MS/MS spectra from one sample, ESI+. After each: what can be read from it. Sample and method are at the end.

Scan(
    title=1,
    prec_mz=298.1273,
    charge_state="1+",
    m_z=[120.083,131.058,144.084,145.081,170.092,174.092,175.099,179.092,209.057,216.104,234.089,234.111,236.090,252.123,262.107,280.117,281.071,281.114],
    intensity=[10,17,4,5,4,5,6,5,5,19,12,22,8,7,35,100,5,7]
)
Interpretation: Ion C14H20NO6+, likely [M+H]+ of C14H19NO6; structure open. Likely class: Carboxylic acids and derivatives. Confidence 0.90. It comes off at 1.1 min.
Annotated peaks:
  234.111: C13H16NO3+ (CH2O2 + H2O lost)
  236.090: C12H14NO4+ (C2H6O2 lost)
  252.123: C13H18NO4+ (CH2O2 lost)
  262.107: C14H16NO4+ (2 H2O lost)
  280.117: C14H18NO5+ (H2O lost)
Ranked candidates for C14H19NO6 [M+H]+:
  O=C(O)C(Cc1ccccc1)NCC1(O)OCC(O)C1O, p=24%
  O=C(O)C(Cc1ccccc1)NCC(=O)C(O)C(O)CO, p=19%
  none of these, p=57%

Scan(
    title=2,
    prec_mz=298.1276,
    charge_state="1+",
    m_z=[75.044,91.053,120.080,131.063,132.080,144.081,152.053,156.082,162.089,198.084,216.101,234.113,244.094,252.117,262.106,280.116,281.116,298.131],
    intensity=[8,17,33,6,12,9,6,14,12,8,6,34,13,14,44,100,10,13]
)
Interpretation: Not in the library, but it fragments like a known compound (O=CC(NC(Cc1ccccc1)C(=O)O)C(O)C(O)C(O)CO) offset by -30.0106 = -CH2O. That gives C14H19NO6 ([M+H]+). The formula is firmer than the structure. It comes off at 1.1 min.
Annotated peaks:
  91.053: C7H7+
  120.080: C8H10N+ (C6H10O6 lost)
  132.080: C9H10N+ (C5H10O6 lost)
  144.081: C10H10N+ (C4H10O6 lost)
  216.101: C13H14NO2+ (CH6O4 lost)
  234.113: C13H16NO3+ (CH2O2 + H2O lost)
  244.094: C11H16O6+•
  262.106: C14H16NO4+ (2 H2O lost)
  280.116: C14H18NO5+ (H2O lost)

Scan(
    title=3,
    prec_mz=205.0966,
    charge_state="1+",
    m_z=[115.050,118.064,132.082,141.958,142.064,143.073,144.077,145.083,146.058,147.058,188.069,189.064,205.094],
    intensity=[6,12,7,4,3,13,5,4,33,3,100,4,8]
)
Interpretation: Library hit: Tryptophan; C11H12N2O2; [M+H]+; c1ccc2c(CC(N)C(=O)O)c[nH]c2c1. The isomer O=C(O)CNCc1c[nH]c2ccccc12 fits about as well. Compound class: Organoheterocyclic compounds / Indoles and derivatives. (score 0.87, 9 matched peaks). It comes off at 1.9 min.
Annotated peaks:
  115.050: C4H7N2O2+ (C7H6 lost)
  118.064: C8H8N+ (C3H5NO2 lost)
  142.064: C10H8N+ (CH5NO2 lost)
  143.073: C10H9N+•
  188.069: C11H10NO2+ (NH3 lost)
  205.094: C11H13N2O2+ (precursor)

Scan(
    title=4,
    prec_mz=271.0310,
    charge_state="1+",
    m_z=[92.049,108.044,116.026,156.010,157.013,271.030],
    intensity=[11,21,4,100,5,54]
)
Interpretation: C9H10N4O2S2, seen as [M+H]+. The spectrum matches sulfamethizole, Cc1nnc(NS(=O)(=O)c2ccc(N)cc2)s1 (MSI level 2). Belongs to Benzene and substituted derivatives. It comes off at 2.6 min.
Annotated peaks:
  92.049: C6H6N+ (C3H5N3O2S2 lost)
  108.044: C6H6NO+ (C3H5N3OS2 lost)
  156.010: C6H6NO2S+ (C3H5N3S lost)
  271.030: C9H11N4O2S2+ (precursor)

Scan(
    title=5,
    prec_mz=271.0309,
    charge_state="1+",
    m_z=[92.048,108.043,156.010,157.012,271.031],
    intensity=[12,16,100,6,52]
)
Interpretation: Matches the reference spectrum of sulfamethizole. Formula C9H10N4O2S2, ion [M+H]+, structure Cc1nnc(NS(=O)(=O)c2ccc(N)cc2)s1. Class: Benzene and substituted derivatives. It comes off at 2.6 min.
Annotated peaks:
  92.048: C6H6N+ (C3H5N3O2S2 lost)
  108.043: C6H6NO+ (C3H5N3OS2 lost)
  156.010: C6H6NO2S+ (C3H5N3S lost)
  271.031: C9H11N4O2S2+ (precursor)

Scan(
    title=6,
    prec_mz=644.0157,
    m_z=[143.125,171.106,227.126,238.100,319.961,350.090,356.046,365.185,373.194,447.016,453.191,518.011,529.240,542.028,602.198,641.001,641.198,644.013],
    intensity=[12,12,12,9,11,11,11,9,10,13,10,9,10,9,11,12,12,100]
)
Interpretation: Not annotated. It comes off at 2.7 min.

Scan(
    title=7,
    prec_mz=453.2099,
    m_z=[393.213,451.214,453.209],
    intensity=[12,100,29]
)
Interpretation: Unknown. It comes off at 2.7 min.

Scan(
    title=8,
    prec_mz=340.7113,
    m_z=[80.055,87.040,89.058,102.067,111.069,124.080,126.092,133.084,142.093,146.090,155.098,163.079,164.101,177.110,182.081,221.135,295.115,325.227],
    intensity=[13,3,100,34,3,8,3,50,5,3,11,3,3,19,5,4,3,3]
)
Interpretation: No confident match or formula. It comes off at 3.2 min.

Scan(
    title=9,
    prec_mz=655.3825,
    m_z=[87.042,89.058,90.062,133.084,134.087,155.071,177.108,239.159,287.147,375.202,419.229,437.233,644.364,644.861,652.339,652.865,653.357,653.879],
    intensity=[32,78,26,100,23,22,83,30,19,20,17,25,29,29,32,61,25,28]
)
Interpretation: Unknown. It comes off at 3.5 min.

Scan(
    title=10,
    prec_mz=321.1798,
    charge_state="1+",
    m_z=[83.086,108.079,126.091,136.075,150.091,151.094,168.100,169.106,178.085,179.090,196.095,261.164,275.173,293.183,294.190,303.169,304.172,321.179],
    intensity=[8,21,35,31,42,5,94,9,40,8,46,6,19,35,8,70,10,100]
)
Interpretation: Ion C17H25N2O4+, likely [M+H]+ of C17H24N2O4; structure open. Confidence 0.90. It comes off at 3.6 min.
Annotated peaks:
  83.086: C6H11+
  126.091: C7H12NO+ (C10H13NO3 lost)
  136.075: C8H10NO+ (C9H15NO3 lost)
  150.091: C9H12NO+ (C8H13NO3 lost)
  168.100: C9H14NO2+ (C8H11NO2 lost)
  178.085: C10H12NO2+ (C7H13NO2 lost)
  196.095: C10H14NO3+ (C7H11NO lost)
  275.173: C16H23N2O2+ (CH2O2 lost)
  293.183: C16H25N2O3+ (CO lost)
  303.169: C17H23N2O3+ (H2O lost)
  321.179: C17H25N2O4+ (precursor)

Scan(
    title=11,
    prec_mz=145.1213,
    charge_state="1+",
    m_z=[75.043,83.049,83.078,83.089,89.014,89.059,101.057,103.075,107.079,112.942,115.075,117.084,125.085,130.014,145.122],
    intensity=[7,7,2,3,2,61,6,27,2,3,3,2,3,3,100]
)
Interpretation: Ion C8H17O2+, likely [M+H]+ of C8H16O2; structure open. Likely class: Fatty Acyls. Confidence 0.95. It comes off at 4.7 min.
Annotated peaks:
  75.043: C3H7O2+ (C5H10 lost)
  83.049: C5H7O+ (C3H10O lost)
  103.075: C5H11O2+ (C3H6 lost)
  115.075: C6H11O2+ (C2H6 lost)
  145.122: C8H17O2+ (precursor)
Ranked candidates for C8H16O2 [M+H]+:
  octanoate, CCCCCCCC(=O)O, p=23%
  6-Methylheptanoic acid, CC(C)CCCCC(=O)O, p=5%
  Methyl heptanoate, CCCCCCC(=O)OC, p=4%
  none of these, p=68%

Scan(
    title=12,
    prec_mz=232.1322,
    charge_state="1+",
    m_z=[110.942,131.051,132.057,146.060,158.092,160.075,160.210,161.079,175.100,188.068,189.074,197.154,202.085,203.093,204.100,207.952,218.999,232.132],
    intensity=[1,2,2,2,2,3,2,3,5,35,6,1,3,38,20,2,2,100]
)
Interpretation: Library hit: 7-Diethylamino-4-methylcoumarin; C14H17NO2; [M+H]+; CCN(CC)c1ccc2c(C)cc(=O)oc2c1. Belongs to Coumarins and derivatives. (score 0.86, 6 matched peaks). It comes off at 5.0 min.
Annotated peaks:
  160.075: C10H10NO+ (C4H8O lost)
  202.085: C12H12NO2+ (C2H6 lost)
  203.093: C12H13NO2+•
  204.100: C12H14NO2+ (C2H4 lost)
  232.132: C14H18NO2+ (precursor)

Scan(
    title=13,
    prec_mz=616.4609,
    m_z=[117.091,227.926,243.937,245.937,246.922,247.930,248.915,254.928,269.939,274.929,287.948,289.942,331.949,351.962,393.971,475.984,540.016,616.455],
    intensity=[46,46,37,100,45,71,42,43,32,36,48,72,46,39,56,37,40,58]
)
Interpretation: Unassigned. It comes off at 5.1 min.

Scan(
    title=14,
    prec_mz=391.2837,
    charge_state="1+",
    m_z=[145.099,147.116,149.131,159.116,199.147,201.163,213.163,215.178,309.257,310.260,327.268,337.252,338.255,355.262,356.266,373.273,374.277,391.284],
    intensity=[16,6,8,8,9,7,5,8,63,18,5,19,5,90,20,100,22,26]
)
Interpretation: Neutral formula C24H38O4 ([M+H]+); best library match 12-Ketolithocholic acid, SMILES CC(CCC(=O)O)C1CCC2C3CCC4CC(O)CCC4(C)C3CC(=O)C12C. Class: Lipids and lipid-like molecules > Steroids and steroid derivatives. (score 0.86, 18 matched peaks). It comes off at 5.1 min.
Annotated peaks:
  149.131: C11H17+
  199.147: C15H19+ (C9H20O4 lost)
  201.163: C15H21+ (C9H18O4 lost)
  213.163: C16H21+ (C8H18O4 lost)
  215.178: C16H23+ (C8H16O4 lost)
  309.257: C23H33+ (CH6O4 lost)
  327.268: C23H35O+ (CH2O2 + H2O lost)
  337.252: C24H33O+ (3 H2O lost)
  355.262: C24H35O2+ (2 H2O lost)
  373.273: C24H37O3+ (H2O lost)
  391.284: C24H39O4+ (precursor)

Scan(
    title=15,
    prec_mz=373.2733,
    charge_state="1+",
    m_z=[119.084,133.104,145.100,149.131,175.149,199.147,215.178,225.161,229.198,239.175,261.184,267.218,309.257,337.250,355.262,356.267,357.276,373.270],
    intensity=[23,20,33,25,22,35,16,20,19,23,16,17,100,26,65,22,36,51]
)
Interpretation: The ion is C24H37O3+. Likely class: Steroids and steroid derivatives. Confidence 1.00. It comes off at 5.1 min.
Annotated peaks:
  119.084: C9H11+
  145.100: C11H13+
  149.131: C11H17+
  199.147: C15H19+ (C9H18O3 lost)
  215.178: C16H23+ (C8H14O3 lost)
  261.184: C17H25O2+ (C7H12O lost)
  309.257: C23H33+ (CH2O2 + H2O lost)
  337.250: C24H33O+ (2 H2O lost)
  355.262: C24H35O2+ (H2O lost)
  373.270: C24H37O3+ (precursor)

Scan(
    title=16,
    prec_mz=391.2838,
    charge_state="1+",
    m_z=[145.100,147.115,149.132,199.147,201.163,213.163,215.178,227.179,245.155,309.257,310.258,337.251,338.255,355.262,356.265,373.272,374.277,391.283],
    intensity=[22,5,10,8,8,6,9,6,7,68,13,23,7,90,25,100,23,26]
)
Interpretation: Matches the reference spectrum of 12-Ketolithocholic acid. Formula C24H38O4, ion [M+H]+, structure C1CC(C(C)CCC(=O)O)C2(C)C(=O)CC3C(CCC4CC(O)CCC43C)C12. Belongs to Steroids and steroid derivatives. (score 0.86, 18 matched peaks). It comes off at 5.1 min.
Annotated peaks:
  145.100: C11H13+
  149.132: C11H17+
  199.147: C15H19+ (C9H20O4 lost)
  201.163: C15H21+ (C9H18O4 lost)
  213.163: C16H21+ (C8H18O4 lost)
  215.178: C16H23+ (C8H16O4 lost)
  227.179: C17H23+ (C7H16O4 lost)
  309.257: C23H33+ (CH6O4 lost)
  337.251: C24H33O+ (3 H2O lost)
  355.262: C24H35O2+ (2 H2O lost)
  373.272: C24H37O3+ (H2O lost)
  391.283: C24H39O4+ (precursor)

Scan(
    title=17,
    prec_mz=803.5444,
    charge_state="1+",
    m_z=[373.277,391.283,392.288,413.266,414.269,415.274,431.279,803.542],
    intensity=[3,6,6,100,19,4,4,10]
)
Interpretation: The ion is C48H76NaO8+. Likely class: Steroids and steroid derivatives. Confidence 1.00. It comes off at 5.1 min.
Annotated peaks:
  391.283: C24H39O4+
  431.279: C26H39O5+
  803.542: C48H76NaO8+ (precursor)

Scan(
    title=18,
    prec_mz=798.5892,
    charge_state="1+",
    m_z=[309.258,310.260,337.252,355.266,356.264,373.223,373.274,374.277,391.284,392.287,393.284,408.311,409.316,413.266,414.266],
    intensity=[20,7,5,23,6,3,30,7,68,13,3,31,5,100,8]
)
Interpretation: The ion is C48H80NO8+. This ion alone may not settle the call. Confidence 0.94. It comes off at 5.1 min.
Annotated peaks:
  337.252: C24H33O+
  373.274: C24H37O3+
  391.284: C24H39O4+
  408.311: C24H42NO4+
  413.266: C26H37O4+

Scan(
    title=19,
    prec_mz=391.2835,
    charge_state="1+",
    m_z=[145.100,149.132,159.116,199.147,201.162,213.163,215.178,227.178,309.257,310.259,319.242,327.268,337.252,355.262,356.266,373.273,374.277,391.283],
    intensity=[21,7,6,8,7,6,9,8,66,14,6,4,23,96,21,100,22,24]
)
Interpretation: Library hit: 12-Ketolithocholic acid; C24H38O4; [M+H]+; O=C1CC2C(CCC3CC(O)CCC32C)C2CCC(C(C)CCC(=O)O)C12C. Belongs to Steroids and steroid derivatives. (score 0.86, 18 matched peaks) Co-elutes with scan 18, which gives this ion as a fragment: possibly formed in the source. It comes off at 5.1 min.
Annotated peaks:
  145.100: C11H13+
  149.132: C11H17+
  199.147: C15H19+ (C9H20O4 lost)
  201.162: C15H21+ (C9H18O4 lost)
  213.163: C16H21+ (C8H18O4 lost)
  215.178: C16H23+ (C8H16O4 lost)
  227.178: C17H23+ (C7H16O4 lost)
  309.257: C23H33+ (CH6O4 lost)
  319.242: C24H31+ (H8O4 lost)
  327.268: C23H35O+ (CH2O2 + H2O lost)
  337.252: C24H33O+ (3 H2O lost)
  355.262: C24H35O2+ (2 H2O lost)
  373.273: C24H37O3+ (H2O lost)
  391.283: C24H39O4+ (precursor)

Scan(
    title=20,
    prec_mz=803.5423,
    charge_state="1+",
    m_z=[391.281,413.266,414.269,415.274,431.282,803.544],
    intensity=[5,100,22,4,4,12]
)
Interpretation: The ion is C48H76NaO8+. Likely class: Steroids and steroid derivatives. Confidence 1.00. It comes off at 5.1 min.

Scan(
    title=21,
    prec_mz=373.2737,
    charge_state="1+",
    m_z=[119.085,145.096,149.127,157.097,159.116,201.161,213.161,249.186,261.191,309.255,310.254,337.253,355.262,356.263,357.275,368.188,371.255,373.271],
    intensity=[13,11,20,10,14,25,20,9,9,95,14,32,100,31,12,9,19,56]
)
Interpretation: The ion is C24H37O3+. Confidence 1.00. It comes off at 5.2 min.
Annotated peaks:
  119.085: C9H11+
  159.116: C12H15+
  309.255: C23H33+ (CH2O2 + H2O lost)
  355.262: C24H35O2+ (H2O lost)
  373.271: C24H37O3+ (precursor)

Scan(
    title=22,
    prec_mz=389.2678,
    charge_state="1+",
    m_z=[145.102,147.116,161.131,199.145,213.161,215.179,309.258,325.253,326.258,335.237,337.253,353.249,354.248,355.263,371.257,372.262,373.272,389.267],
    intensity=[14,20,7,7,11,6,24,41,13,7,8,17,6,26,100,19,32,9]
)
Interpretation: The ion is C24H37O4+. Likely class: Steroids and steroid derivatives. Confidence 1.00. It comes off at 5.2 min.
Annotated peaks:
  147.116: C11H15+
  161.131: C12H17+
  215.179: C16H23+ (C8H14O4 lost)
  309.258: C23H33+ (CH4O4 lost)
  325.253: C23H33O+ (CH2O2 + H2O lost)
  335.237: C24H31O+ (3 H2O lost)
  371.257: C24H35O3+ (H2O lost)
  389.267: C24H37O4+ (precursor)

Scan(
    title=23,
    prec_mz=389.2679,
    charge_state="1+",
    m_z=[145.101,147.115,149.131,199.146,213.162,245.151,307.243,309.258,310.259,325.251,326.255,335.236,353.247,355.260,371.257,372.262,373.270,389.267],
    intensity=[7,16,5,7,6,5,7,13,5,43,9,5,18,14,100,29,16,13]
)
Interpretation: The ion is C24H37O4+. Likely class: Steroids and steroid derivatives. Confidence 1.00. It comes off at 5.2 min.
Annotated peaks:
  145.101: C11H13+
  213.162: C16H21+ (C8H16O4 lost)
  245.151: C16H21O2+ (C8H16O2 lost)
  309.258: C23H33+ (CH4O4 lost)
  325.251: C23H33O+ (CH2O2 + H2O lost)
  335.236: C24H31O+ (3 H2O lost)
  353.247: C24H33O2+ (2 H2O lost)
  371.257: C24H35O3+ (H2O lost)
  389.267: C24H37O4+ (precursor)

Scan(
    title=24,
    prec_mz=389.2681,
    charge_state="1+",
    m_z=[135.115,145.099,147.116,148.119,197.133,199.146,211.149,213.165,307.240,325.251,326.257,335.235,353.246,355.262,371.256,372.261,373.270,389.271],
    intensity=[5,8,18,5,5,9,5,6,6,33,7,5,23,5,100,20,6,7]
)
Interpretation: The ion is C24H37O4+. Likely class: Steroids and steroid derivatives. Confidence 1.00. It comes off at 5.2 min.
Annotated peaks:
  147.116: C11H15+
  197.133: C15H17+ (C9H20O4 lost)
  307.240: C23H31+ (CH6O4 lost)
  325.251: C23H33O+ (CH2O2 + H2O lost)
  335.235: C24H31O+ (3 H2O lost)
  353.246: C24H33O2+ (2 H2O lost)
  371.256: C24H35O3+ (H2O lost)
  389.271: C24H37O4+ (precursor)

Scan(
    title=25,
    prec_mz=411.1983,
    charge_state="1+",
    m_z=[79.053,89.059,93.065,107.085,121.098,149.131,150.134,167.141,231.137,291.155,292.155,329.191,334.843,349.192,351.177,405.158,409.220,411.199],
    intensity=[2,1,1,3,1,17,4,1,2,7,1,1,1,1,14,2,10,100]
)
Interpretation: Ion C19H32NaO8+, likely [M+Na]+ of C19H32O8; structure open. Likely class: Carboxylic acids and derivatives. Confidence 0.96. It comes off at 5.3 min.
Annotated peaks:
  79.053: C6H7+
  89.059: C4H9O2+
  107.085: C8H11+
  149.131: C11H17+
  167.141: C9H20NaO+
  291.155: C15H24NaO4+ (C4H8O4 lost)
  329.191: C15H30NaO6+ (C4H2O2 lost)
  351.177: C17H28NaO6+ (C2H4O2 lost)
  411.199: C19H32NaO8+ (precursor)

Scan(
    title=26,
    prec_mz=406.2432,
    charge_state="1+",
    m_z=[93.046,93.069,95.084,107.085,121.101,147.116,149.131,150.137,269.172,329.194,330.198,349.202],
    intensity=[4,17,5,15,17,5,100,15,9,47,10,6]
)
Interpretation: Ion C19H36NO8+, likely [M+NH4]+ of C19H32O8; structure open. Likely class: Carboxylic acids and derivatives. Confidence 0.96. It comes off at 5.3 min.
Annotated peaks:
  93.069: C7H9+
  107.085: C8H11+
  121.101: C9H13+
  147.116: C11H15+
  149.131: C11H17+
  269.172: C15H25O4+ (C4H11NO4 lost)
  329.194: C17H29O6+ (C2H7NO2 lost)

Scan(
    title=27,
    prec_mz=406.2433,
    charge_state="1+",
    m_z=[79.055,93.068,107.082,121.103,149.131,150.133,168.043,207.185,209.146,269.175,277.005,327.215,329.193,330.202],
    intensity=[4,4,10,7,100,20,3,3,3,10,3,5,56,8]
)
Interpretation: Ion C19H36NO8+, likely [M+NH4]+ of C19H32O8; structure open. Likely class: Carboxylic acids and derivatives. Confidence 0.95. It comes off at 5.3 min.
Annotated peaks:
  149.131: C11H17+
  269.175: C15H25O4+ (C4H11NO4 lost)
  327.215: C18H31O5+ (CH5NO3 lost)
  329.193: C17H29O6+ (C2H7NO2 lost)

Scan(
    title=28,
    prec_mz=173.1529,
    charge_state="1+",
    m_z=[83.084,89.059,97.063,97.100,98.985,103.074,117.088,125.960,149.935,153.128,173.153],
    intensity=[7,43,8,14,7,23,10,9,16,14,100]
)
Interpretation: Ion C10H21O2+, likely [M+H]+ of C10H20O2; structure open. Likely class: Fatty Acyls. Confidence 0.93. It comes off at 5.5 min.
Annotated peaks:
  83.084: C6H11+ (C4H10O2 lost)
  97.100: C7H13+ (C3H8O2 lost)
  103.074: C5H11O2+ (C5H10 lost)
  173.153: C10H21O2+ (precursor)
Ranked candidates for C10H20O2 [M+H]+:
  Capric acid, CCCCCCCCCC(=O)O, p=21%
  Methyl nonanoate, CCCCCCCCC(=O)OC, p=4%
  none of these, p=75%

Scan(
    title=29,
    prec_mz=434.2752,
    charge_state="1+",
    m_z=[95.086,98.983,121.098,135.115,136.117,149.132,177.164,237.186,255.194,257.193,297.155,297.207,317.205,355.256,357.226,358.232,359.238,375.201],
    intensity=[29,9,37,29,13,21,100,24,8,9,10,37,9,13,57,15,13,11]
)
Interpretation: The ion is C21H40NO8+. Likely class: Carboxylic acids and derivatives. Confidence 1.00. It comes off at 5.8 min.
Annotated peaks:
  95.086: C7H11+
  135.115: C10H15+
  149.132: C11H17+
  177.164: C13H21+
  255.194: C15H27O3+ (C6H13NO5 lost)
  297.155: C12H25O8+ (C9H15N lost)
  297.207: C20H27NO+•
  357.226: C19H33O6+ (C2H7NO2 lost)
  375.201: C18H31O8+ (C3H9N lost)

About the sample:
Source: Homo sapiens
Instrument: maXis impact HD
Sample: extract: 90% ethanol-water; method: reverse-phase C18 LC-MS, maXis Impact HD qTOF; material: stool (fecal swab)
Data set: American Gut Phase 1 - Metabolomics
